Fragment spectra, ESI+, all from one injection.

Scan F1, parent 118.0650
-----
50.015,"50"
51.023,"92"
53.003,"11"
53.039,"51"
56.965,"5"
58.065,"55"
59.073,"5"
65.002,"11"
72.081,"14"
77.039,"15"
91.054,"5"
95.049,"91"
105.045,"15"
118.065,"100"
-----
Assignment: The ion is C8H8N+. Confidence 0.99. Retention time: 5.7 min.
Assigned peaks: 50.015 = C4H2+•; 51.023 = C4H3+ (C4H5N lost); 53.039 = C4H5+ (C4H3N lost); 77.039 = C6H5+ (C2H3N lost); 91.054 = C7H7+ (HCN lost); 118.065 = precursor

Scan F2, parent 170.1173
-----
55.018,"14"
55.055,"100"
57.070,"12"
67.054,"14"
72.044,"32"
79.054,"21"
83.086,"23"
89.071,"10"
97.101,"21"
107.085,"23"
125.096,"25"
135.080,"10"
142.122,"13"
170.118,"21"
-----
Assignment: The ion is C9H16NO2+. Confidence 1.00. Retention time: 5.8 min.
Assigned peaks: 55.018 = C3H3O+; 55.055 = C4H7+; 57.070 = C4H9+; 67.054 = C5H7+; 72.044 = C3H6NO+ (C6H10O lost); 79.054 = C6H7+ (C3H9NO2 lost); 83.086 = C6H11+ (C3H5NO2 lost); 97.101 = C7H13+ (C2H3NO2 lost); 107.085 = C8H11+ (CH5NO2 lost); 125.096 = C8H13O+ (CH3NO lost); 135.080 = C9H11O+ (H2O + NH3 lost); 142.122 = C8H16NO+ (CO lost); 170.118 = precursor

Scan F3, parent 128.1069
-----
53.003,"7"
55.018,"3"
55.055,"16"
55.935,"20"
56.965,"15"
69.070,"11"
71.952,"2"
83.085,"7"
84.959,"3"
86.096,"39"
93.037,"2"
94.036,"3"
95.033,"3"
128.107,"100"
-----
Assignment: C7H14NO+; most likely C7H13NO as [M+H]+. No structure assigned. Confidence 0.97. Retention time: 6.1 min.
Assigned peaks: 53.003 = C3HO+ (C4H13N lost); 55.018 = C3H3O+ (C4H11N lost); 55.055 = C4H7+ (C3H7NO lost); 69.070 = C5H9+ (C2H5NO lost); 83.085 = C6H11+ (CH3NO lost); 86.096 = C5H12N+ (C2H2O lost); 128.107 = precursor
Candidates, with the chance of each: 1-acetylpiperidine, CC(=O)N1CCCCC1 as [M+H]+ (29%); 3-Amino-5-methylhexanoic acid, CC(C)CC(N)CC(=O)O as [M+H-H2O]+ (10%); other (61%)

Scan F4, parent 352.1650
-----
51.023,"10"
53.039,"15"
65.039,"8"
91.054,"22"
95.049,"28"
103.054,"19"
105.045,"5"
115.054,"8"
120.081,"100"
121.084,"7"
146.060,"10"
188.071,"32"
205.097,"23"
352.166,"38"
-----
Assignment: [M+H]+ of C20H21N3O3. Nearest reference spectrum H-phe-trp-oh, NC(Cc1ccccc1)C(=O)NC(Cc1c[nH]c2ccccc12)C(=O)O; the fit is partial, so an isomer is as likely. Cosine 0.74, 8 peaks. Retention time: 6.6 min.
Assigned peaks: 103.054 = C8H7+; 120.081 = C8H10N+; 146.060 = C9H8NO+; 188.071 = C11H10NO2+; 205.097 = C11H13N2O2+; 352.166 = precursor

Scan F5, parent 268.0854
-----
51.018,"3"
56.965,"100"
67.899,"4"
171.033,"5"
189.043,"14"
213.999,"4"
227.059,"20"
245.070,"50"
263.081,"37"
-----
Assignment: No confident match or formula. Retention time: 6.9 min.

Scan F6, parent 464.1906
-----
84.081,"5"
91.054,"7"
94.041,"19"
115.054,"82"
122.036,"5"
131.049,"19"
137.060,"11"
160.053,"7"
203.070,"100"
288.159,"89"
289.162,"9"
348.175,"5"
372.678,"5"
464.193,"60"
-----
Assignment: C23H30NO9+; most likely C23H29NO9 as [M+H]+. No structure assigned. Class: Organooxygen compounds. Confidence 0.93. Retention time: 7.4 min.
Assigned peaks: 84.081 = C5H10N+; 91.054 = C7H7+; 94.041 = C6H6O+•; 115.054 = C9H7+; 131.049 = C9H7O+; 137.060 = C8H9O2+; 203.070 = C12H11O3+; 288.159 = C17H22NO3+; 464.193 = precursor
Candidates for C23H29NO9 [M+H]+, with the chance of each: COc1cc(C=CC=CC(=O)N2CCCCC2)ccc1OC1OC(C(=O)O)C(O)C(O)C1O (in silico) (22%); other (78%)

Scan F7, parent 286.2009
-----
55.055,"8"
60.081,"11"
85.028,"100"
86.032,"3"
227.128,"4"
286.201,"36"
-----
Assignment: Lipid: CAR 8:1 (C15H27NO4, [M+H]+). Retention time: 7.5 min.
Assigned peaks: 55.055 = C4H7+; 60.081 = C3H10N+; 85.028 = C4H5O2+; 286.201 = precursor

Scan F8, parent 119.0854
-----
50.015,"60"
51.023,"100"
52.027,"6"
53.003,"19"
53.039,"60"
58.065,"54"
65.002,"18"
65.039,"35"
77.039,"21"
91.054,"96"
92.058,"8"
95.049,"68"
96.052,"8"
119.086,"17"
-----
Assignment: The ion is C9H11+. Confidence 0.98. Retention time: 8.0 min.
Assigned peaks: 50.015 = C4H2+•; 51.023 = C4H3+ (C5H8 lost); 53.039 = C4H5+ (C5H6 lost); 65.039 = C5H5+ (C4H6 lost); 77.039 = C6H5+ (C3H6 lost); 91.054 = C7H7+ (C2H4 lost); 119.086 = precursor

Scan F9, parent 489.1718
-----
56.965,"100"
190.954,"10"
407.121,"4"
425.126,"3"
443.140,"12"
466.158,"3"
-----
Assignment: Unknown. Retention time: 8.3 min.

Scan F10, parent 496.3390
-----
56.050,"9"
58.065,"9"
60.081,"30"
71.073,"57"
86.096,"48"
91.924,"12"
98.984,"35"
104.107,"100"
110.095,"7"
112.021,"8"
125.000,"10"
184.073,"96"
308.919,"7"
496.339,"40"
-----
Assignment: LPC 16:0, C24H50NO7P, [M+H]+; lysophosphatidylcholine by its class-specific fragments. Retention time: 8.4 min.
Assigned peaks: 56.050 = C3H6N+; 58.065 = C3H8N+; 60.081 = C3H10N+; 86.096 = C5H12N+; 98.984 = H4O4P+; 104.107 = C5H14NO+; 125.000 = C2H6O4P+; 184.073 = C5H15NO4P+; 496.339 = precursor

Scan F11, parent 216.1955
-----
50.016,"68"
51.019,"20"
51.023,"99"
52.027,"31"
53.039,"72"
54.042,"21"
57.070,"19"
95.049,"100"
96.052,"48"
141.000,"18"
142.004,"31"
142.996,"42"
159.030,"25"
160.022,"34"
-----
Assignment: The ion is C12H26NO2+. Another ion of the same compound would help confirm this. Confidence 0.94. Retention time: 8.5 min.
Assigned peaks: 50.016 = C4H2+•; 51.023 = C4H3+; 53.039 = C4H5+; 57.070 = C4H9+; 95.049 = C6H7O+

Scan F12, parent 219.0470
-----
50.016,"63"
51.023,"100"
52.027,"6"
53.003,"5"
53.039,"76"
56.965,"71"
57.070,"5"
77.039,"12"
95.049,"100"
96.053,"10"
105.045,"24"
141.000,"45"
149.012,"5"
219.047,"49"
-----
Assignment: Diphenylsulfone, O=S(=O)(c1ccccc1)c1ccccc1; C12H10O2S, [M+H]+. No standard was run. Class: Benzene and substituted derivatives. Confidence 0.93. Retention time: 8.5 min.
Assigned peaks: 50.016 = C4H2+•; 51.023 = C4H3+; 53.003 = C3HO+; 53.039 = C4H5+; 77.039 = C6H5+ phenyl; 95.049 = C6H7O+; 141.000 = C6H5O2S+ (piece *S(=O)(=O)c1ccccc1); 219.047 = precursor
Candidates for C12H10O2S [M+H]+, with the chance of each: Diphenylsulfone, O=S(=O)(c1ccccc1)c1ccccc1 (93%); other (7%)

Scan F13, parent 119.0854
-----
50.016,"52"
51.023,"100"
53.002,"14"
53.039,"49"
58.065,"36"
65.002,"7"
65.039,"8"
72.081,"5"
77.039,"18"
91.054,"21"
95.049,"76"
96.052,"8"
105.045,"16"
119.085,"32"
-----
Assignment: The ion is C9H11+. Confidence 0.98. Retention time: 8.5 min.
Assigned peaks: 50.016 = C4H2+•; 51.023 = C4H3+ (C5H8 lost); 53.039 = C4H5+ (C5H6 lost); 65.039 = C5H5+ (C4H6 lost); 77.039 = C6H5+ (C3H6 lost); 91.054 = C7H7+ (C2H4 lost); 119.085 = precursor

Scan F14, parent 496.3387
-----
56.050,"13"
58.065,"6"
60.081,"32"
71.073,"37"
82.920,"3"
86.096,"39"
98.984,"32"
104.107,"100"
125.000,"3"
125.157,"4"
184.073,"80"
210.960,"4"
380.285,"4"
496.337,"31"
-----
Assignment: Level 3: LPC 16:0 | C24H50NO7P | [M+H]+. Branching and the place of the chain on the backbone are not determined. Retention time: 8.8 min.
Assigned peaks: 56.050 = C3H6N+; 58.065 = C3H8N+; 60.081 = C3H10N+; 86.096 = C5H12N+; 98.984 = H4O4P+; 104.107 = C5H14NO+; 184.073 = C5H15NO4P+; 496.337 = precursor

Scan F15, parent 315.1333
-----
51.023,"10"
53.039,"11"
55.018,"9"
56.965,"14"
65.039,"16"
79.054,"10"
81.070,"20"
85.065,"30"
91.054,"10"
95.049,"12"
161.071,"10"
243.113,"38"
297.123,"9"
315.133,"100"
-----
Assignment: The ion is C17H19N2O4+. Confidence 0.98. Retention time: 8.9 min.
Assigned peaks: 51.023 = C4H3+; 53.039 = C4H5+; 55.018 = C3H3O+; 65.039 = C5H5+; 79.054 = C6H7+; 81.070 = C6H9+; 85.065 = C5H9O+; 91.054 = C7H7+; 95.049 = C6H7O+; 161.071 = C9H9N2O+; 243.113 = C14H15N2O2+ (C3H4O2 lost); 297.123 = C17H17N2O3+ (H2O lost); 315.133 = precursor

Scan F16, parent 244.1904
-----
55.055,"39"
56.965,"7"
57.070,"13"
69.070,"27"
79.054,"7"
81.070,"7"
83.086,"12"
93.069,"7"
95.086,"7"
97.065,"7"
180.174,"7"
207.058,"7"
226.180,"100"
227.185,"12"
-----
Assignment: C13H26NO3+; most likely C13H25NO3 as [M+H]+. No structure assigned. Class: Fatty Acyls. Confidence 0.95. Retention time: 8.9 min.
Assigned peaks: 55.055 = C4H7+; 57.070 = C4H9+; 69.070 = C5H9+; 79.054 = C6H7+; 81.070 = C6H9+; 83.086 = C6H11+; 93.069 = C7H9+; 95.086 = C7H11+; 97.065 = C6H9O+; 180.174 = C12H22N+ (CH2O2 + H2O lost); 226.180 = C13H24NO2+ (H2O lost)

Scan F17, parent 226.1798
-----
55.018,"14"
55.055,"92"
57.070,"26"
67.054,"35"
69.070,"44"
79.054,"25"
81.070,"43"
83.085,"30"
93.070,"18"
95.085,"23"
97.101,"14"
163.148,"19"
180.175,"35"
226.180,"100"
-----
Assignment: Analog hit: FA 13:1;O2 | [M+H-H2O]+ | delta -0.9840 | +HN -O. (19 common, 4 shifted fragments) Ion formula C13H24NO2+. Probably O replaced by NH (such as acid to amide); the site is not known. The formula is firmer than the structure. May be an in-source fragment of F16. Retention time: 8.9 min.
Assigned peaks: 55.018 = C3H3O+; 55.055 = C4H7+; 57.070 = C4H9+; 67.054 = C5H7+; 69.070 = C5H9+; 79.054 = C6H7+; 81.070 = C6H9+; 83.085 = C6H11+; 93.070 = C7H9+; 95.085 = C7H11+; 97.101 = C7H13+; 163.148 = C12H19+ (CH5NO2 lost); 180.175 = C12H22N+ (CH2O2 lost); 226.180 = precursor

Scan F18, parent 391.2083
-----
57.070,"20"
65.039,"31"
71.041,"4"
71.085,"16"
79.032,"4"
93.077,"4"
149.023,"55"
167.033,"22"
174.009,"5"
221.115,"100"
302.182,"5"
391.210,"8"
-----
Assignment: C20H32NaO6+; most likely C20H32O6 as [M+Na]+. No structure assigned. Confidence 0.92. Retention time: 9.0 min.
Assigned peaks: 57.070 = C4H9+; 65.039 = C5H5+; 71.085 = C5H11+; 149.023 = C8H5O3+; 167.033 = C8H7O4+; 221.115 = C11H18NaO3+; 391.210 = precursor

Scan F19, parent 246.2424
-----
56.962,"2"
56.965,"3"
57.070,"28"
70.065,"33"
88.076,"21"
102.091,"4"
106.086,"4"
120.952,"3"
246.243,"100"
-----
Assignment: The ion is C14H32NO2+. Confidence 1.00. Retention time: 9.1 min.
Assigned peaks: 57.070 = C4H9+; 246.243 = precursor

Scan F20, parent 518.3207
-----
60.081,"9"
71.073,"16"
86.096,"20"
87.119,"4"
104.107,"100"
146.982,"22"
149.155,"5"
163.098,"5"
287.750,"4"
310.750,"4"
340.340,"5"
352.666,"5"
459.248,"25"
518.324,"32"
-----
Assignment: [M+Na]+ of LPC 16:0, C24H50NO7P. Confidence 0.93. Retention time: 9.2 min.
Assigned peaks: 60.081 = C3H10N+; 86.096 = C5H12N+; 104.107 = C5H14NO+; 146.982 = C2H5NaO4P+; 459.248 = C21H41NaO7P+ (C3H9N lost); 518.324 = precursor

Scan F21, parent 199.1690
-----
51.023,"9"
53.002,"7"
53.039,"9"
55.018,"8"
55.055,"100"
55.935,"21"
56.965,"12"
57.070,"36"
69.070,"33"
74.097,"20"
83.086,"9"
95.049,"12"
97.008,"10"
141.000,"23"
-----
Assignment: C12H23O2+; most likely C12H22O2 as [M+H]+. No structure assigned. Confidence 0.94. Retention time: 9.4 min.
Assigned peaks: 51.023 = C4H3+; 53.002 = C3HO+; 53.039 = C4H5+; 55.018 = C3H3O+; 55.055 = C4H7+; 57.070 = C4H9+; 69.070 = C5H9+; 83.086 = C6H11+; 95.049 = C6H7O+
Candidates for C12H22O2 [M+H]+, with the chance of each: Citronellyloxyacetaldehyde, CC(C)=CCCC(C)CCOCC=O (19%); Citronellyl acetate, CC(=O)OCCC(C)CCC=C(C)C (9%); other (72%)

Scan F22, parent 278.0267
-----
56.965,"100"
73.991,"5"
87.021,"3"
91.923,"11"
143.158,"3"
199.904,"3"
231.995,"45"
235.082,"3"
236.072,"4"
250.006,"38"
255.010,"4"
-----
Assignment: Unknown. Retention time: 9.5 min.

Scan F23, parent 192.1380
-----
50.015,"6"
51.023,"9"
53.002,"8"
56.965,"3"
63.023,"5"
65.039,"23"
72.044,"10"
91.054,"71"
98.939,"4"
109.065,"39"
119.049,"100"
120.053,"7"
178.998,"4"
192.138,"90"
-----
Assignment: Neutral formula C12H17NO ([M+H]+); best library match DEET, SMILES CCN(CC)C(=O)c1cccc(C)c1. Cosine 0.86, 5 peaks. Retention time: 9.6 min.
Assigned peaks: 65.039 = C5H5+; 72.044 = C3H6NO+; 91.054 = C7H7+ (piece *c1cccc(C)c1); 109.065 = C7H9O+ (C5H9N lost); 119.049 = C8H7O+ (piece *C(=O)c1cccc(C)c1); 192.138 = precursor

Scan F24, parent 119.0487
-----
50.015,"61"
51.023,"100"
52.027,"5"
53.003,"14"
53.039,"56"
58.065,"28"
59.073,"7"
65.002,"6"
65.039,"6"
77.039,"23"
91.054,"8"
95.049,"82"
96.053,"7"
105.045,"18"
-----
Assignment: The ion is C8H7O+. Confidence 0.96. Retention time: 9.6 min.
Assigned peaks: 50.015 = C4H2+•; 51.023 = C4H3+ (C4H4O lost); 53.003 = C3HO+ (C5H6 lost); 53.039 = C4H5+ (C4H2O lost); 65.002 = C4HO+ (C4H6 lost); 65.039 = C5H5+ (C3H2O lost); 77.039 = C6H5+ (C2H2O lost); 91.054 = C7H7+ (CO lost)

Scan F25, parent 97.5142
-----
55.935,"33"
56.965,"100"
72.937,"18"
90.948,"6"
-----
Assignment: No confident match or formula. Retention time: 9.6 min.

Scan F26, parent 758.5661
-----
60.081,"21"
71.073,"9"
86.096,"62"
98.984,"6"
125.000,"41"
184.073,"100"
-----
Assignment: [M+H]+ of PC 34:2, C42H80NO8P (rule-based lipid annotation). Retention time: 9.7 min.
Assigned peaks: 60.081 = C3H10N+; 86.096 = C5H12N+; 98.984 = H4O4P+; 125.000 = C2H6O4P+; 184.073 = C5H15NO4P+

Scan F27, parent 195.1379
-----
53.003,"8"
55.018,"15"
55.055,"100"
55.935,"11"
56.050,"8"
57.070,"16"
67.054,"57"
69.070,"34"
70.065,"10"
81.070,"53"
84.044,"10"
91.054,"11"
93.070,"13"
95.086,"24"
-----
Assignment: The ion is C12H19O2+. Confidence 1.00. Retention time: 9.8 min.
Assigned peaks: 53.003 = C3HO+; 55.018 = C3H3O+; 55.055 = C4H7+; 57.070 = C4H9+; 67.054 = C5H7+; 69.070 = C5H9+; 81.070 = C6H9+; 91.054 = C7H7+; 93.070 = C7H9+; 95.086 = C7H11+

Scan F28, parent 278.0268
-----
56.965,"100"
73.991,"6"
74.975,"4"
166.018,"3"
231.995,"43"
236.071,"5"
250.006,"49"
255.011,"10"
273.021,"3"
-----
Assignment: No annotation. Retention time: 9.8 min.

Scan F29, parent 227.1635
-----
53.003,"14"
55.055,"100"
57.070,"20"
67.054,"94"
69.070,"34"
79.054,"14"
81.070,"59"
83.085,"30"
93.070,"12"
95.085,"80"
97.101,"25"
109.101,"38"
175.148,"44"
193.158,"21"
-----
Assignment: The ion is C13H23O3+. Confidence 1.00. Retention time: 9.9 min.
Assigned peaks: 53.003 = C3HO+; 55.055 = C4H7+; 57.070 = C4H9+; 67.054 = C5H7+; 69.070 = C5H9+; 79.054 = C6H7+; 81.070 = C6H9+; 83.085 = C6H11+; 93.070 = C7H9+; 95.085 = C7H11+; 97.101 = C7H13+; 109.101 = C8H13+

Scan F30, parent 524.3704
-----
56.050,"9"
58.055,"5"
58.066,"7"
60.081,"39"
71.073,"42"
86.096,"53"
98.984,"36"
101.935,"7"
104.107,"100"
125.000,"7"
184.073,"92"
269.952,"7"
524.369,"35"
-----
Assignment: [M+H]+ of LPC 18:0, C26H54NO7P (rule-based lipid annotation). Retention time: 9.9 min.
Assigned peaks: 56.050 = C3H6N+; 58.066 = C3H8N+; 60.081 = C3H10N+; 86.096 = C5H12N+; 98.984 = H4O4P+; 104.107 = C5H14NO+; 125.000 = C2H6O4P+; 184.073 = C5H15NO4P+; 524.369 = precursor

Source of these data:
Source: Homo sapiens
MS platform: Q Exactive
Material: plasma
Clinical group: first episode psychosis
Title: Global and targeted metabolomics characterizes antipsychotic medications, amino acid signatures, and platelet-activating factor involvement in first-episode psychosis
